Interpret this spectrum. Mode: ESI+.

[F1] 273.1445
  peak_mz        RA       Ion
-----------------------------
  88.0763        77 C4H10NO+
  97.0291        33 C5H5O2+
  98.0607        37 C5H8NO+
 124.0765        51 C7H10NO+
 126.0915       159 C7H12NO+
 128.0711        30 C6H10NO2+
 138.1037        21
 140.0709        23 C7H10NO2+
 142.0866       235 C7H12NO2+
 152.0707        44 C8H10NO2+
 166.0866        48 C9H12NO2+
 168.0638        21
 170.0814        36 C8H12NO3+
 183.0767        22 C8H11N2O3+
 196.0610        23 C9H10NO4+
 213.1242        53 C10H17N2O3+
 214.1076        71 C10H16NO4+
 214.1434        23 C11H20NO3+
 227.1390        27 C11H19N2O3+
 245.1289        43
 255.1355        82 C12H19N2O4+
 273.1454       999 C12H21N2O5+ (precursor)
Call: Ion C12H21N2O5+, likely [M+H]+ of C12H20N2O5; structure open. Retention time: 0.7 min.
Possible structures for C12H20N2O5 [M+H]+ (probability): CC(=O)NC1C2COC(O2)C(N2CCOCC2)C1O (in silico) (0.13) | CC(=O)NC1C2OCC(O2)C(O)C1N1CCOCC1 (in silico) (0.05) | other (0.82)

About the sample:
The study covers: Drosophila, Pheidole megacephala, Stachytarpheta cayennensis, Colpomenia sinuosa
Instrument: Q Exactive
Sample metadata: material: seawater dissolved organic matter; extract: methanol (100%); method: C18 reverse phase, positive mode, Q Exactive; latitude and longitude as deposited: 21.64 N, 158.06 W
Study: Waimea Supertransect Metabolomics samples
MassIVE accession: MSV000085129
